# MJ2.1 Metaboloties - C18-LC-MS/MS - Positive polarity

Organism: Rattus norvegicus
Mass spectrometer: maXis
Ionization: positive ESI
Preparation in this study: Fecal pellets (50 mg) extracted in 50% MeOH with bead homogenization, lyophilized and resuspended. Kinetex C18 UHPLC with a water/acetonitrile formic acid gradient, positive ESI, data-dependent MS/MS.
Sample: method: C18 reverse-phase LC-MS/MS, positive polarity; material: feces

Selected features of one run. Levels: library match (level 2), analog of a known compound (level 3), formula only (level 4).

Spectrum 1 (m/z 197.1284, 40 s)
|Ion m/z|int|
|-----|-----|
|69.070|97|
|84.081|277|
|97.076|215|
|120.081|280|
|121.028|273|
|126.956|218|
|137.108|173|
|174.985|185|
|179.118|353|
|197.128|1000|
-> The ion is C10H17N2O2+.
Fragment ions: 69.070 C5H9+ | 84.081 C5H10N+ | 97.076 C5H9N2+ | 120.081 C8H10N+ | 137.108 C8H13N2+ | 179.118 C10H15N2O+ | 197.128 C10H17N2O2+ (precursor)

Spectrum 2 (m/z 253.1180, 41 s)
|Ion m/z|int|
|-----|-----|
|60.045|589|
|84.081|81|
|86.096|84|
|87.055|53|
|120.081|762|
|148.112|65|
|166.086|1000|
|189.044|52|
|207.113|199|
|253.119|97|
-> [M+H]+, C12H16N2O4, NC(CO)C(=O)NC(Cc1ccccc1)C(=O)O, Ser-phe [level 2]. (Organic acids and derivatives > Carboxylic acids and derivatives).
Fragment ions: 60.045 C2H6NO+ | 84.081 C5H10N+ | 86.096 C5H12N+ | 87.055 C3H7N2O+ | 120.081 C8H10N+ phenylalanine immonium | 166.086 C9H12NO2+ (piece *NC(Cc1ccccc1)C(=O)O) | 207.113 C11H15N2O2+ | 253.119 C12H17N2O4+ (precursor)

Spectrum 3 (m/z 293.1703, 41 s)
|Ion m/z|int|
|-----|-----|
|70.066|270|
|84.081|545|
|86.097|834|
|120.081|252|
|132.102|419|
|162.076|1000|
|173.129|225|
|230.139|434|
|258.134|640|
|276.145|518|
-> The ion is C12H25N2O6+. Likely class: Carboxylic acids and derivatives.
Fragment ions: 70.066 C4H8N+ | 84.081 C5H10N+ | 86.097 C5H12N+ | 120.081 C8H10N+ | 132.102 C6H14NO2+ | 162.076 C6H12NO4+ | 173.129 C8H17N2O2+ | 230.139 C11H20NO4+ | 258.134 C12H20NO5+ | 276.145 C12H22NO6+

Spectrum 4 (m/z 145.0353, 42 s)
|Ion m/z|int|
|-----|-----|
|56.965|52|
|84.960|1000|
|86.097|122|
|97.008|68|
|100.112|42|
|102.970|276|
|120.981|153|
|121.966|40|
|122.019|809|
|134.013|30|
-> Unknown.

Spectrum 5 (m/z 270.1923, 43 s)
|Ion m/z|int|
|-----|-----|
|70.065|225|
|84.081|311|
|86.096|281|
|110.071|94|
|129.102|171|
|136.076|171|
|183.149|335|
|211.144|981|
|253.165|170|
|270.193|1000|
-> C12H24N5O2+; most likely C12H23N5O2 as [M+H]+. No structure assigned. Likely class: Carboxylic acids and derivatives.
Candidates for C12H23N5O2 [M+H]+, with the chance of each: 19% cyclo(L-Leu-Arg), CC(C)CC1NC(=O)C(CCCNC(=N)N)NC1=O | 7% CCC(C)C1NC(=O)C(CCCNC(=N)N)NC1=O (in silico) | 74% other
Fragment ions: 70.065 C4H8N+ | 84.081 C5H10N+ | 86.096 C5H12N+ | 110.071 C5H8N3+ | 129.102 C6H13N2O+ | 136.076 C8H10NO+ | 183.149 C10H19N2O+ | 211.144 C11H19N2O2+ | 253.165 C12H21N4O2+ | 270.193 C12H24N5O2+ (precursor)

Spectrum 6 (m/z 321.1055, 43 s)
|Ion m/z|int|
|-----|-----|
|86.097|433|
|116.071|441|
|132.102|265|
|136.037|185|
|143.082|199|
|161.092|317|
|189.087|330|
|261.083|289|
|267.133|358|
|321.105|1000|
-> The ion is C13H18N2NaO6+. Another ion of the same compound would help confirm this.
Fragment ions: 86.097 C5H12N+ | 116.071 C5H10NO2+ | 132.102 C6H14NO2+ | 136.037 C5H7NNaO2+ | 143.082 C6H11N2O2+ | 161.092 C6H13N2O3+ | 189.087 C7H13N2O4+ | 261.083 C11H14N2NaO4+ | 321.105 C13H18N2NaO6+ (precursor)

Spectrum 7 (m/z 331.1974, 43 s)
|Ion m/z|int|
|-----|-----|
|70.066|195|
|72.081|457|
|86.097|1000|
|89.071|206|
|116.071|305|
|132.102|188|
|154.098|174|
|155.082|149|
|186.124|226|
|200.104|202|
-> C14H27N4O5+; most likely C14H26N4O5 as [M+H]+. No structure assigned.
Fragment ions: 70.066 C4H8N+ | 72.081 C4H10N+ | 86.097 C5H12N+ | 89.071 C3H9N2O+ | 116.071 C5H10NO2+ | 132.102 C6H14NO2+ | 154.098 C7H12N3O+ | 155.082 C7H11N2O2+ | 186.124 C8H16N3O2+ | 200.104 C8H14N3O3+

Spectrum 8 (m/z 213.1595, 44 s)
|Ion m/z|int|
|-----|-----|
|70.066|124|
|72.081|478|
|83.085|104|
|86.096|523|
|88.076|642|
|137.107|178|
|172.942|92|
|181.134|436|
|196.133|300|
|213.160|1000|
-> The ion is C11H21N2O2+.
Fragment ions: 70.066 C4H8N+ | 72.081 C4H10N+ | 83.085 C6H11+ | 86.096 C5H12N+ | 88.076 C4H10NO+ | 137.107 C8H13N2+ | 181.134 C10H17N2O+ | 196.133 C11H18NO2+ | 213.160 C11H21N2O2+ (precursor)
